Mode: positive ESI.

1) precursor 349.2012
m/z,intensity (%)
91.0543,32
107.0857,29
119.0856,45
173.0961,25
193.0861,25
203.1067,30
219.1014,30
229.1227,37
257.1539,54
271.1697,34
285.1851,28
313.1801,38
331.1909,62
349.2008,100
Ion formula C20H29O5+; adduct and structure open. Retention time: 525 s.
Annotated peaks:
  m/z 91.0543 C7H7+
  m/z 107.0857 C8H11+
  m/z 119.0856 C9H11+
  m/z 173.0961 C12H13O+ loss of C8H16O4
  m/z 193.0861 C11H13O3+ loss of C9H16O2
  m/z 203.1067 C13H15O2+ loss of C7H14O3
  m/z 219.1014 C13H15O3+ loss of C7H14O2
  m/z 229.1227 C15H17O2+ loss of C5H12O3
  m/z 257.1539 C17H21O2+ loss of C3H8O3
  m/z 271.1697 C18H23O2+ loss of C2H6O3
  m/z 285.1851 C19H25O2+ loss of CH2O2 + H2O
  m/z 313.1801 C20H25O3+ loss of 2 H2O
  m/z 331.1909 C20H27O4+ loss of H2O
  m/z 349.2008 precursor

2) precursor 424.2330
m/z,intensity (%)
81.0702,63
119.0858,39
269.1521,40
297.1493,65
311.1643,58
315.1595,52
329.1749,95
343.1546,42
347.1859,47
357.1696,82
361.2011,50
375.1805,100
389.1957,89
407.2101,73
Ion C22H34NO7+, likely [M+NH4]+ of C22H30O7; structure open. Retention time: 530 s.
Annotated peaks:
  m/z 81.0702 C6H9+
  m/z 119.0858 C9H11+
  m/z 297.1493 C19H21O3+ loss of C3H13NO4
  m/z 311.1643 C20H23O3+ loss of C2H11NO4
  m/z 315.1595 C19H23O4+ loss of C3H11NO3
  m/z 329.1749 C20H25O4+ loss of C2H9NO3
  m/z 343.1546 C20H23O5+ loss of C2H11NO2
  m/z 347.1859 C20H27O5+ loss of C2H7NO2
  m/z 357.1696 C21H25O5+ loss of CH9NO2
  m/z 361.2011 C21H29O5+ loss of CH5NO2
  m/z 375.1805 C21H27O6+ loss of CH7NO
  m/z 389.1957 C22H29O6+ loss of H2O + NH3

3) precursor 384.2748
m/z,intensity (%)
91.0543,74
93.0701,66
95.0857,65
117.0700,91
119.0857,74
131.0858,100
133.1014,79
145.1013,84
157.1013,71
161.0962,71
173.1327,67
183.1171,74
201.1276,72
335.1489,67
Ion C21H38NO5+, likely [M+NH4]+ of C21H34O5; structure open. Retention time: 531 s.
Annotated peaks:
  m/z 91.0543 C7H7+
  m/z 93.0701 C7H9+
  m/z 95.0857 C7H11+
  m/z 117.0700 C9H9+
  m/z 119.0857 C9H11+
  m/z 131.0858 C10H11+
  m/z 133.1014 C10H13+
  m/z 145.1013 C11H13+
  m/z 157.1013 C12H13+
  m/z 161.0962 C11H13O+
  m/z 173.1327 C13H17+
  m/z 183.1171 C14H15+
  m/z 201.1276 C14H17O+ loss of C7H21NO4

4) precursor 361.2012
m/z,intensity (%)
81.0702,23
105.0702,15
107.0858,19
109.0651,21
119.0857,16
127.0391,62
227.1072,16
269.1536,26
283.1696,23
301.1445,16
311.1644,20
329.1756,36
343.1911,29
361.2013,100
Ion formula C21H29O5+; adduct and structure open. Retention time: 535 s.
Annotated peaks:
  m/z 81.0702 C6H9+
  m/z 105.0702 C8H9+
  m/z 107.0858 C8H11+
  m/z 109.0651 C7H9O+
  m/z 119.0857 C9H11+
  m/z 127.0391 C6H7O3+
  m/z 227.1072 C15H15O2+ loss of C6H14O3
  m/z 269.1536 C18H21O2+ loss of C3H8O3
  m/z 283.1696 C19H23O2+ loss of C2H6O3
  m/z 301.1445 C18H21O4+ loss of C3H8O
  m/z 311.1644 C20H23O3+ loss of CH6O2
  m/z 329.1756 C20H25O4+ loss of CH4O
  m/z 343.1911 C21H27O4+ loss of H2O
  m/z 361.2013 precursor

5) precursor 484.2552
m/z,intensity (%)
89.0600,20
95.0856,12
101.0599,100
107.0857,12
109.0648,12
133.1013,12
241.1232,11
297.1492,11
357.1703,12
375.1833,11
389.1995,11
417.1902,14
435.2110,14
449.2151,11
Ion C24H38NO9+, likely [M+NH4]+ of C24H34O9; structure open. Retention time: 521 s.
Annotated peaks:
  m/z 89.0600 C4H9O2+
  m/z 95.0856 C7H11+
  m/z 101.0599 C5H9O2+
  m/z 107.0857 C8H11+
  m/z 109.0648 C7H9O+
  m/z 133.1013 C10H13+
  m/z 241.1232 C16H17O2+
  m/z 357.1703 C21H25O5+ loss of C3H13NO4
  m/z 417.1902 C23H29O7+ loss of CH9NO2

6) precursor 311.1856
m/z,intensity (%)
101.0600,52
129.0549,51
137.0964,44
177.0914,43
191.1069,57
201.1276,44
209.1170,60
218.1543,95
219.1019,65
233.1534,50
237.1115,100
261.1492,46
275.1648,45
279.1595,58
Ion formula C17H27O5+; adduct and structure open. Retention time: 528 s.
Annotated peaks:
  m/z 101.0600 C5H9O2+
  m/z 129.0549 C6H9O3+ loss of C11H18O2
  m/z 137.0964 C9H13O+ loss of C8H14O4
  m/z 177.0914 C11H13O2+ loss of C6H14O3
  m/z 191.1069 C12H15O2+ loss of C5H12O3
  m/z 201.1276 C14H17O+ loss of C3H10O4
  m/z 209.1170 C12H17O3+ loss of C5H10O2
  m/z 233.1534 C15H21O2+ loss of C2H6O3
  m/z 237.1115 C13H17O4+ loss of C4H10O
  m/z 261.1492 C16H21O3+ loss of CH6O2
  m/z 275.1648 C17H23O3+ loss of 2 H2O
  m/z 279.1595 C16H23O4+ loss of CH4O

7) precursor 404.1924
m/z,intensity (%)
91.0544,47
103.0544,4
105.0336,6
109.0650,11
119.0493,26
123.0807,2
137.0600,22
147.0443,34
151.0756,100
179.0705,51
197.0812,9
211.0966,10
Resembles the [M+NH4]+ spectrum of a known compound (COc1c(CCC(=O)O)cccc1OC1OC(CO)C(O)C(O)C1O, m/z 376.1602); the precursor differs by +C2H4. That gives C18H26O9 ([M+NH4]+). The scaffold is a hypothesis. Retention time: 533 s.
Annotated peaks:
  m/z 91.0544 C7H7+
  m/z 103.0544 C8H7+
  m/z 109.0650 C7H9O+
  m/z 119.0493 C8H7O+
  m/z 123.0807 C8H11O+
  m/z 137.0600 C8H9O2+
  m/z 151.0756 C9H11O2+
  m/z 179.0705 C10H11O3+
  m/z 197.0812 C10H13O4+

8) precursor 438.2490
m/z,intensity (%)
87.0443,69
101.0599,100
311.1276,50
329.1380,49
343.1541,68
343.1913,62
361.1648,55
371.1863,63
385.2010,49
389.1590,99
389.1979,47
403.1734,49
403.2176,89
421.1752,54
Ion C23H36NO7+, likely [M+NH4]+ of C23H32O7; structure open. Retention time: 517 s.
Annotated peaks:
  m/z 87.0443 C4H7O2+
  m/z 101.0599 C5H9O2+
  m/z 343.1541 C20H23O5+ loss of C3H13NO2
  m/z 343.1913 C21H27O4+ loss of C2H9NO3
  m/z 361.1648 C20H25O6+ loss of C3H11NO
  m/z 371.1863 C22H27O5+ loss of CH9NO2
  m/z 385.2010 C23H29O5+ loss of 2 H2O + NH3

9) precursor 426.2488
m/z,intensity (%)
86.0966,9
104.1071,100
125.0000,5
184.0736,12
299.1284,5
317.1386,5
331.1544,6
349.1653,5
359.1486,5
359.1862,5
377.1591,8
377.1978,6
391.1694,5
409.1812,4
Ion formula C22H36NO7+; adduct and structure open. Retention time: 528 s.
Annotated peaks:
  m/z 184.0736 C9H12O4+•
  m/z 331.1544 C19H23O5+ loss of C3H13NO2
  m/z 349.1653 C19H25O6+ loss of C3H11NO
  m/z 359.1862 C21H27O5+ loss of CH9NO2

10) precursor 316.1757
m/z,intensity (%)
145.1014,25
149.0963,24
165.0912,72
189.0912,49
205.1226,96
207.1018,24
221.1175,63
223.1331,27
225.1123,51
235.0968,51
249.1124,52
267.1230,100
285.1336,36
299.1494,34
Ion C15H26NO6+, likely [M+NH4]+ of C15H22O6; structure open. Retention time: 511 s.
Annotated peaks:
  m/z 145.1014 C11H13+ loss of C4H13NO6
  m/z 149.0963 C10H13O+ loss of C5H13NO5
  m/z 165.0912 C10H13O2+ loss of C5H13NO4
  m/z 189.0912 C12H13O2+ loss of C3H13NO4
  m/z 205.1226 C13H17O2+ loss of C2H9NO4
  m/z 207.1018 C12H15O3+ loss of C3H11NO3
  m/z 221.1175 C13H17O3+ loss of C2H9NO3
  m/z 223.1331 C13H19O3+ loss of C2H7NO3
  m/z 225.1123 C12H17O4+ loss of C3H9NO2
  m/z 235.0968 C13H15O4+ loss of C2H11NO2
  m/z 249.1124 C14H17O4+ loss of CH9NO2
  m/z 267.1230 C14H19O5+ loss of CH7NO
  m/z 285.1336 C14H21O6+ loss of CH5N
  m/z 299.1494 C15H23O6+ loss of NH3

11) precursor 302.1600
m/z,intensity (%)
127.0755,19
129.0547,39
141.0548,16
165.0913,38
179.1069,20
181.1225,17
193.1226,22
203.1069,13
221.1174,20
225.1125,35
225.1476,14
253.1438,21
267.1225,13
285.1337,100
Ion C14H24NO6+, likely [M+NH4]+ of C14H20O6; structure open. Retention time: 532 s.
Annotated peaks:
  m/z 127.0755 C7H11O2+ loss of C7H13NO4
  m/z 129.0547 C6H9O3+ loss of C8H15NO3
  m/z 141.0548 C7H9O3+ loss of C7H15NO3
  m/z 165.0913 C10H13O2+ loss of C4H11NO4
  m/z 179.1069 C11H15O2+ loss of C3H9NO4
  m/z 181.1225 C11H17O2+ loss of C3H7NO4
  m/z 193.1226 C12H17O2+ loss of C2H7NO4
  m/z 203.1069 C13H15O2+ loss of CH9NO4
  m/z 221.1174 C13H17O3+ loss of CH7NO3
  m/z 225.1125 C12H17O4+ loss of C2H7NO2
  m/z 267.1225 C14H19O5+ loss of H2O + NH3
  m/z 285.1337 C14H21O6+ loss of NH3

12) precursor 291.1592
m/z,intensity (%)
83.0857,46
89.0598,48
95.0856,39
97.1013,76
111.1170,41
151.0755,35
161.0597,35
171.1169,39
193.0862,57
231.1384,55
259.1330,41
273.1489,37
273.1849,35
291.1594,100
Ion formula C17H23O4+; adduct and structure open. Retention time: 530 s.
Annotated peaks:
  m/z 83.0857 C6H11+
  m/z 95.0856 C7H11+ loss of C10H12O4
  m/z 97.1013 C7H13+ loss of C10H10O4
  m/z 111.1170 C8H15+ loss of C9H8O4
  m/z 151.0755 C9H11O2+ loss of C8H12O2
  m/z 161.0597 C10H9O2+ loss of C7H14O2
  m/z 171.1169 C13H15+ loss of C4H8O4
  m/z 193.0862 C11H13O3+ loss of C6H10O
  m/z 231.1384 C15H19O2+ loss of C2H4O2
  m/z 259.1330 C16H19O3+ loss of CH4O
  m/z 273.1489 C17H21O3+ loss of H2O
  m/z 291.1594 precursor

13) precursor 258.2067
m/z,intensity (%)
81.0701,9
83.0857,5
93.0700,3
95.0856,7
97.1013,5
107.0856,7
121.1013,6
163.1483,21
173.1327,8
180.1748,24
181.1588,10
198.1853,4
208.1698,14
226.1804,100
Ion formula C14H28NO3+; adduct and structure open. Retention time: 538 s.
Annotated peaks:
  m/z 81.0701 C6H9+ loss of C8H19NO3
  m/z 83.0857 C6H11+ loss of C8H17NO3
  m/z 95.0856 C7H11+ loss of C7H17NO3
  m/z 97.1013 C7H13+ loss of C7H15NO3
  m/z 107.0856 C8H11+ loss of C6H17NO3
  m/z 121.1013 C9H13+ loss of C5H15NO3
  m/z 163.1483 C12H19+ loss of C2H9NO3
  m/z 173.1327 C13H17+ loss of CH11NO3
  m/z 180.1748 C12H22N+ loss of C2H6O3
  m/z 181.1588 C12H21O+ loss of C2H7NO2
  m/z 208.1698 C13H22NO+ loss of CH6O2
  m/z 226.1804 C13H24NO2+ loss of CH4O

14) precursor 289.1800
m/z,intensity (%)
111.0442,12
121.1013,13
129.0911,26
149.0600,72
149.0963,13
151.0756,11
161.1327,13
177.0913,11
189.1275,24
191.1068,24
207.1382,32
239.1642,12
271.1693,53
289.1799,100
Ion formula C18H25O3+; adduct and structure open. Retention time: 533 s.
Annotated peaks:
  m/z 111.0442 C6H7O2+ loss of C12H18O
  m/z 121.1013 C9H13+ loss of C9H12O3
  m/z 129.0911 C7H13O2+ loss of C11H12O
  m/z 149.0600 C9H9O2+ loss of C9H16O
  m/z 149.0963 C10H13O+ loss of C8H12O2
  m/z 151.0756 C9H11O2+ loss of C9H14O
  m/z 161.1327 C12H17+ loss of C6H8O3
  m/z 177.0913 C11H13O2+ loss of C7H12O
  m/z 189.1275 C13H17O+ loss of C5H8O2
  m/z 191.1068 C12H15O2+ loss of C6H10O
  m/z 207.1382 C13H19O2+ loss of C5H6O
  m/z 239.1642 C14H23O3+ loss of C4H2
  m/z 271.1693 C18H23O2+ loss of H2O
  m/z 289.1799 precursor

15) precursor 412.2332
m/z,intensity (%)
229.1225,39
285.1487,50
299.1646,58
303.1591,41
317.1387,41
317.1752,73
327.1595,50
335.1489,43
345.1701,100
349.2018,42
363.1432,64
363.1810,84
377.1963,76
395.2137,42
Ion C21H34NO7+, likely [M+NH4]+ of C21H30O7; structure open. Retention time: 515 s.
Annotated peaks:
  m/z 285.1487 C18H21O3+ loss of C3H13NO4
  m/z 299.1646 C19H23O3+ loss of C2H11NO4
  m/z 303.1591 C18H23O4+ loss of C3H11NO3
  m/z 317.1387 C18H21O5+ loss of C3H13NO2
  m/z 317.1752 C19H25O4+ loss of C2H9NO3
  m/z 327.1595 C20H23O4+ loss of CH11NO3
  m/z 335.1489 C18H23O6+ loss of C3H11NO
  m/z 345.1701 C20H25O5+ loss of CH9NO2
  m/z 349.2018 C20H29O5+ loss of CH5NO2
  m/z 363.1810 C20H27O6+ loss of CH7NO
  m/z 377.1963 C21H29O6+ loss of H2O + NH3

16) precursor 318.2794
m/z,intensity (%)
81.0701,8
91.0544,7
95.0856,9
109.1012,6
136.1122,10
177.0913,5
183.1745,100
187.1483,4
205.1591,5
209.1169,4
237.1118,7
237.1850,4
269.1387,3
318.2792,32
Ion formula C21H36NO+; adduct and structure open. Retention time: 527 s.
Annotated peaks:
  m/z 81.0701 C6H9+
  m/z 91.0544 C7H7+
  m/z 95.0856 C7H11+
  m/z 109.1012 C8H13+
  m/z 136.1122 C9H14N+ loss of C12H22O
  m/z 183.1745 C12H23O+ loss of C9H13N
  m/z 187.1483 C14H19+ loss of C7H17NO
  m/z 205.1591 C14H21O+ loss of C7H15N
  m/z 318.2792 precursor

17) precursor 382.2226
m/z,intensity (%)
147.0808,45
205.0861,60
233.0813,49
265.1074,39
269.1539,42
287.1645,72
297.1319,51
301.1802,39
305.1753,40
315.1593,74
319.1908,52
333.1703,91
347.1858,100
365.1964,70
Ion C20H32NO6+, likely [M+NH4]+ of C20H28O6; structure open. Retention time: 520 s.
Annotated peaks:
  m/z 147.0808 C10H11O+
  m/z 205.0861 C12H13O3+ loss of C8H19NO3
  m/z 265.1074 C14H17O5+ loss of C6H15NO
  m/z 269.1539 C18H21O2+ loss of C2H11NO4
  m/z 287.1645 C18H23O3+ loss of C2H9NO3
  m/z 301.1802 C19H25O3+ loss of CH7NO3
  m/z 305.1753 C18H25O4+ loss of C2H7NO2
  m/z 315.1593 C19H23O4+ loss of CH9NO2
  m/z 319.1908 C19H27O4+ loss of CH5NO2
  m/z 333.1703 C19H25O5+ loss of CH7NO
  m/z 347.1858 C20H27O5+ loss of H2O + NH3
  m/z 365.1964 C20H29O6+ loss of NH3

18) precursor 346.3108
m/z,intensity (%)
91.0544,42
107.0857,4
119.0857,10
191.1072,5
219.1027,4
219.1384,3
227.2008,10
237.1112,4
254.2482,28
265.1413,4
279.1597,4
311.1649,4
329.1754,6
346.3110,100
Ion formula C23H40NO+; adduct and structure open. Retention time: 524 s.
Annotated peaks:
  m/z 91.0544 C7H7+
  m/z 107.0857 C8H11+
  m/z 119.0857 C9H11+
  m/z 254.2482 C16H32NO+ loss of C7H8
  m/z 346.3110 precursor

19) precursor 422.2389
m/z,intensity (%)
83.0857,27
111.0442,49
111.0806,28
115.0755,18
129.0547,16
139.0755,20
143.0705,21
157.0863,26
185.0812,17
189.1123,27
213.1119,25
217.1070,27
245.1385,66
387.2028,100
Ion C19H36NO9+, likely [M+NH4]+ of C19H32O9; structure open. Retention time: 513 s.
Annotated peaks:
  m/z 83.0857 C6H11+
  m/z 111.0442 C6H7O2+
  m/z 111.0806 C7H11O+
  m/z 115.0755 C6H11O2+
  m/z 129.0547 C6H9O3+
  m/z 139.0755 C8H11O2+
  m/z 143.0705 C7H11O3+
  m/z 157.0863 C8H13O3+
  m/z 185.0812 C9H13O4+
  m/z 189.1123 C9H17O4+
  m/z 213.1119 C11H17O4+
  m/z 217.1070 C10H17O5+
  m/z 245.1385 C12H21O5+ loss of C7H15NO4
  m/z 387.2028 C19H31O8+ loss of H2O + NH3

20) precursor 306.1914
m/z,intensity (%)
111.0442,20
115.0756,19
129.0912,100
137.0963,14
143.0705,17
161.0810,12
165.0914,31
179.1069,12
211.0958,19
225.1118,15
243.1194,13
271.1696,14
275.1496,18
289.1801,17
Ion C14H28NO6+, likely [M+NH4]+ of C14H24O6; structure open. Retention time: 534 s.
Chance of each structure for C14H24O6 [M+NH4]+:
  6-O-(6-methoxy-6-oxohexyl) 1-O-methyl hexanedioate, COC(=O)CCCCCOC(=O)CCCCC(=O)OC 26%
  not listed 74%
Annotated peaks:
  m/z 111.0442 C6H7O2+ loss of C8H21NO4
  m/z 115.0756 C6H11O2+ loss of C8H17NO4
  m/z 129.0912 C7H13O2+ loss of C7H15NO4
  m/z 137.0963 C9H13O+ loss of C5H15NO5
  m/z 143.0705 C7H11O3+ loss of C7H17NO3
  m/z 161.0810 C7H13O4+ loss of C7H15NO2
  m/z 165.0914 C10H13O2+ loss of C4H15NO4
  m/z 179.1069 C11H15O2+ loss of C3H13NO4
  m/z 211.0958 C11H15O4+ loss of C3H13NO2
  m/z 225.1118 C12H17O4+ loss of C2H11NO2
  m/z 275.1496 C13H23O6+ loss of CH5N

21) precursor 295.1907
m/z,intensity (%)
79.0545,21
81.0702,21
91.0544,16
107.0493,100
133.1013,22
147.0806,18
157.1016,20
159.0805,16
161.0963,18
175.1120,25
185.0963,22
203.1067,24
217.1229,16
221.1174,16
Ion formula C17H27O4+; adduct and structure open. Retention time: 530 s.
Annotated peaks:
  m/z 79.0545 C6H7+
  m/z 81.0702 C6H9+
  m/z 91.0544 C7H7+
  m/z 107.0493 C7H7O+ loss of C10H20O3
  m/z 133.1013 C10H13+ loss of C7H14O4
  m/z 147.0806 C10H11O+ loss of C7H16O3
  m/z 157.1016 C12H13+ loss of C5H14O4
  m/z 159.0805 C11H11O+ loss of C6H16O3
  m/z 161.0963 C11H13O+ loss of C6H14O3
  m/z 175.1120 C12H15O+ loss of C5H12O3
  m/z 217.1229 C14H17O2+ loss of C3H10O2
  m/z 221.1174 C13H17O3+ loss of C4H10O

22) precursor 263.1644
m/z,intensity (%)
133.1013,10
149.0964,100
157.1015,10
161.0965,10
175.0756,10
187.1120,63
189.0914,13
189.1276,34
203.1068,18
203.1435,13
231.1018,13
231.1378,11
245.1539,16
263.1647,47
Ion C16H23O3+, likely [M+H]+ of C16H22O3; structure open. Retention time: 516 s.
Annotated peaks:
  m/z 133.1013 C10H13+ loss of C6H10O3
  m/z 149.0964 C10H13O+ loss of C6H10O2
  m/z 157.1015 C12H13+ loss of C4H10O3
  m/z 161.0965 C11H13O+ loss of C5H10O2
  m/z 175.0756 C11H11O2+ loss of C5H12O
  m/z 187.1120 C13H15O+ loss of C3H8O2
  m/z 189.0914 C12H13O2+ loss of C4H10O
  m/z 189.1276 C13H17O+ loss of C3H6O2
  m/z 203.1068 C13H15O2+ loss of C3H8O
  m/z 203.1435 C14H19O+ loss of C2H4O2
  m/z 231.1378 C15H19O2+ loss of CH4O
  m/z 245.1539 C16H21O2+ loss of H2O
  m/z 263.1647 precursor

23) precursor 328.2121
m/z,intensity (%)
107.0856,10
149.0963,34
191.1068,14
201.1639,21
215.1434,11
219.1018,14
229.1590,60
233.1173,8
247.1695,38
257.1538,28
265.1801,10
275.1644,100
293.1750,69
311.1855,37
Ion C17H30NO5+, likely [M+NH4]+ of C17H26O5; structure open. Retention time: 537 s.
Annotated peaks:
  m/z 107.0856 C8H11+
  m/z 149.0963 C10H13O+ loss of C7H17NO4
  m/z 201.1639 C15H21+ loss of C2H9NO5
  m/z 215.1434 C15H19O+ loss of C2H11NO4
  m/z 229.1590 C16H21O+ loss of CH9NO4
  m/z 233.1173 C14H17O3+ loss of C3H13NO2
  m/z 247.1695 C16H23O2+ loss of CH7NO3
  m/z 257.1538 C17H21O2+ loss of H9NO3
  m/z 265.1801 C16H25O3+ loss of CH5NO2
  m/z 275.1644 C17H23O3+ loss of 2 H2O + NH3
  m/z 293.1750 C17H25O4+ loss of H2O + NH3
  m/z 311.1855 C17H27O5+ loss of NH3

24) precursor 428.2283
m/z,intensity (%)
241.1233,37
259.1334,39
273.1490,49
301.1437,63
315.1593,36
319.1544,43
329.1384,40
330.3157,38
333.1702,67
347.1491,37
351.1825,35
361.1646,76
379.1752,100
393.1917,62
Ion C21H34NO8+, likely [M+NH4]+ of C21H30O8; structure open. Retention time: 511 s.
Annotated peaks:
  m/z 301.1437 C18H21O4+ loss of C3H13NO4
  m/z 315.1593 C19H23O4+ loss of C2H11NO4
  m/z 319.1544 C18H23O5+ loss of C3H11NO3
  m/z 329.1384 C19H21O5+ loss of C2H13NO3
  m/z 333.1702 C19H25O5+ loss of C2H9NO3
  m/z 347.1491 C19H23O6+ loss of C2H11NO2
  m/z 361.1646 C20H25O6+ loss of CH9NO2
  m/z 379.1752 C20H27O7+ loss of CH7NO
  m/z 393.1917 C21H29O7+ loss of H2O + NH3

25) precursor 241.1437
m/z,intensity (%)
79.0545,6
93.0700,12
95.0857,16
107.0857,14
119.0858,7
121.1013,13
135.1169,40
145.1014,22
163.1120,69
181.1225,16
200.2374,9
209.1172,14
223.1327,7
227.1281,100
Ion C13H21O4+, likely [M+H]+ of C13H20O4; structure open. Retention time: 512 s.
Annotated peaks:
  m/z 79.0545 C6H7+ loss of C7H14O4
  m/z 93.0700 C7H9+ loss of C6H12O4
  m/z 95.0857 C7H11+ loss of C6H10O4
  m/z 107.0857 C8H11+ loss of C5H10O4
  m/z 119.0858 C9H11+ loss of C4H10O4
  m/z 121.1013 C9H13+ loss of C4H8O4
  m/z 135.1169 C10H15+ loss of C3H6O4
  m/z 145.1014 C11H13+ loss of C2H8O4
  m/z 163.1120 C11H15O+ loss of C2H6O3
  m/z 181.1225 C11H17O2+ loss of C2H4O2
  m/z 209.1172 C12H17O3+ loss of CH4O
  m/z 223.1327 C13H19O3+ loss of H2O
  m/z 227.1281 C12H19O4+ loss of CH2

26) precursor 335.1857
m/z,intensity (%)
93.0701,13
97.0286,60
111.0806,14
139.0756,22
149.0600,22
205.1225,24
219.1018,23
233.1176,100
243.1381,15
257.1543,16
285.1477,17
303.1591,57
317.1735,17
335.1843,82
Ion formula C19H27O5+; adduct and structure open. Retention time: 515 s.
Annotated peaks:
  m/z 93.0701 C7H9+
  m/z 97.0286 C5H5O2+
  m/z 111.0806 C7H11O+
  m/z 139.0756 C8H11O2+ loss of C11H16O3
  m/z 149.0600 C9H9O2+ loss of C10H18O3
  m/z 205.1225 C13H17O2+ loss of C6H10O3
  m/z 219.1018 C13H15O3+ loss of C6H12O2
  m/z 233.1176 C14H17O3+ loss of C5H10O2
  m/z 243.1381 C16H19O2+ loss of C3H8O3
  m/z 257.1543 C17H21O2+ loss of C2H6O3
  m/z 303.1591 C18H23O4+ loss of CH4O
  m/z 335.1843 precursor

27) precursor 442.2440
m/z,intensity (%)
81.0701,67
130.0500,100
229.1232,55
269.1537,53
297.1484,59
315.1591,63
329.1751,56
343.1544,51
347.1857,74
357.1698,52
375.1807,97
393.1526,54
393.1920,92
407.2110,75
Ion formula C22H36NO8+; adduct and structure open. Retention time: 512 s.
Annotated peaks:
  m/z 81.0701 C6H9+
  m/z 229.1232 C15H17O2+
  m/z 297.1484 C19H21O3+ loss of C3H15NO5
  m/z 315.1591 C19H23O4+ loss of C3H13NO4
  m/z 329.1751 C20H25O4+ loss of C2H11NO4
  m/z 343.1544 C20H23O5+ loss of C2H13NO3
  m/z 347.1857 C20H27O5+ loss of C2H9NO3
  m/z 357.1698 C21H25O5+ loss of CH11NO3
  m/z 375.1807 C21H27O6+ loss of CH9NO2
  m/z 393.1920 C21H29O7+ loss of CH7NO

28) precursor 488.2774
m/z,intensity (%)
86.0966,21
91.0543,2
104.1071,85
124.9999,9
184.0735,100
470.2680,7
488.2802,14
Fragments are those of a lysophosphatidylcholine. Mass fits LPC 16:4, C24H42NO7P, as [M+H]+. Retention time: 511 s.
Annotated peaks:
  m/z 86.0966 C5H12N+
  m/z 104.1071 C5H14NO+
  m/z 124.9999 C2H6O4P+
  m/z 184.0735 C5H15NO4P+
  m/z 470.2680 C24H41NO6P+ loss of H2O
  m/z 488.2802 precursor

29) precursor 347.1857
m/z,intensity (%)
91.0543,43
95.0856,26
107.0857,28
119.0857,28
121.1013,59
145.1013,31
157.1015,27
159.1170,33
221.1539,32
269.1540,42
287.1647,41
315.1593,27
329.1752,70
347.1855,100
Ion formula C20H27O5+; adduct and structure open. Retention time: 510 s.
Annotated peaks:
  m/z 91.0543 C7H7+
  m/z 95.0856 C7H11+
  m/z 107.0857 C8H11+
  m/z 119.0857 C9H11+
  m/z 121.1013 C9H13+
  m/z 145.1013 C11H13+
  m/z 157.1015 C12H13+ loss of C8H14O5
  m/z 159.1170 C12H15+ loss of C8H12O5
  m/z 221.1539 C14H21O2+ loss of C6H6O3
  m/z 269.1540 C18H21O2+ loss of C2H6O3
  m/z 287.1647 C18H23O3+ loss of C2H4O2
  m/z 315.1593 C19H23O4+ loss of CH4O
  m/z 329.1752 C20H25O4+ loss of H2O
  m/z 347.1855 precursor

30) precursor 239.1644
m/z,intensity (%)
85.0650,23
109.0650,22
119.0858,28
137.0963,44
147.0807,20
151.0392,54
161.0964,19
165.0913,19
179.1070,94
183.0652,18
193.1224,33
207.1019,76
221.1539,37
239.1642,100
Ion C14H23O3+, likely [M+H]+ of C14H22O3; structure open. Retention time: 537 s.
Annotated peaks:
  m/z 85.0650 C5H9O+ loss of C9H14O2
  m/z 109.0650 C7H9O+ loss of C7H14O2
  m/z 119.0858 C9H11+ loss of C5H12O3
  m/z 137.0963 C9H13O+ loss of C5H10O2
  m/z 161.0964 C11H13O+ loss of C3H10O2
  m/z 165.0913 C10H13O2+ loss of C4H10O
  m/z 179.1070 C11H15O2+ loss of C3H8O
  m/z 193.1224 C12H17O2+ loss of C2H6O
  m/z 221.1539 C14H21O2+ loss of H2O
  m/z 239.1642 precursor

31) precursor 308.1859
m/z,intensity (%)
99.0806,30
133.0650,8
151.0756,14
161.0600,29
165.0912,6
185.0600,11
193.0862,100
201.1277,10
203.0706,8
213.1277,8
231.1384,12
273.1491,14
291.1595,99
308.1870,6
Ion C17H26NO4+, likely [M+NH4]+ of C17H22O4; structure open. Retention time: 529 s.
Annotated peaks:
  m/z 99.0806 C6H11O+
  m/z 133.0650 C9H9O+ loss of C8H17NO3
  m/z 151.0756 C9H11O2+ loss of C8H15NO2
  m/z 161.0600 C10H9O2+ loss of C7H17NO2
  m/z 165.0912 C10H13O2+ loss of C7H13NO2
  m/z 193.0862 C11H13O3+ loss of C6H13NO
  m/z 201.1277 C14H17O+ loss of C3H9NO3
  m/z 213.1277 C15H17O+ loss of C2H9NO3
  m/z 231.1384 C15H19O2+ loss of C2H7NO2
  m/z 273.1491 C17H21O3+ loss of H2O + NH3
  m/z 291.1595 C17H23O4+ loss of NH3
  m/z 308.1870 precursor

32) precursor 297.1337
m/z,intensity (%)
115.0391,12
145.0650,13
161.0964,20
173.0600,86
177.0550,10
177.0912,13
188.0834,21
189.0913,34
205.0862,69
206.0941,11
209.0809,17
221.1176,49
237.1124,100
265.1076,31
Ion C15H21O6+, likely [M+H]+ of C15H20O6; structure open. Retention time: 521 s.
Annotated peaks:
  m/z 115.0391 C5H7O3+ loss of C10H14O3
  m/z 145.0650 C10H9O+ loss of C5H12O5
  m/z 161.0964 C11H13O+ loss of C4H8O5
  m/z 177.0550 C10H9O3+ loss of C5H12O3
  m/z 177.0912 C11H13O2+ loss of C4H8O4
  m/z 188.0834 C12H12O2+•
  m/z 189.0913 C12H13O2+ loss of C3H8O4
  m/z 205.0862 C12H13O3+ loss of C3H8O3
  m/z 206.0941 C12H14O3+•
  m/z 209.0809 C11H13O4+ loss of C4H8O2
  m/z 221.1176 C13H17O3+ loss of C2H4O3
  m/z 237.1124 C13H17O4+ loss of C2H4O2
  m/z 265.1076 C14H17O5+ loss of CH4O

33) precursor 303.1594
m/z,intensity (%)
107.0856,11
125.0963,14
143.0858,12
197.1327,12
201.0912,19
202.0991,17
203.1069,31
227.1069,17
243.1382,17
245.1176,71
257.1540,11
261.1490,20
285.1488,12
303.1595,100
Ion formula C18H23O4+; adduct and structure open. Possibly formed in the source. Retention time: 519 s.
Annotated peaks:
  m/z 107.0856 C8H11+ loss of C10H12O4
  m/z 125.0963 C8H13O+ loss of C10H10O3
  m/z 143.0858 C11H11+ loss of C7H12O4
  m/z 197.1327 C15H17+ loss of C3H6O4
  m/z 201.0912 C13H13O2+ loss of C5H10O2
  m/z 202.0991 C13H14O2+•
  m/z 203.1069 C13H15O2+ loss of C5H8O2
  m/z 227.1069 C15H15O2+ loss of C3H8O2
  m/z 243.1382 C16H19O2+ loss of C2H4O2
  m/z 245.1176 C15H17O3+ loss of C3H6O
  m/z 257.1540 C17H21O2+ loss of CH2O2
  m/z 261.1490 C16H21O3+ loss of C2H2O
  m/z 285.1488 C18H21O3+ loss of H2O
  m/z 303.1595 precursor

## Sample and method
Source given for the study: Ocean Environmental Samples
MS platform: Q Exactive
This injection: method: Q Exactive LC-MS
Project: 220420 PlumesBlooms EnvMetabOrbi
Tags: Ocean
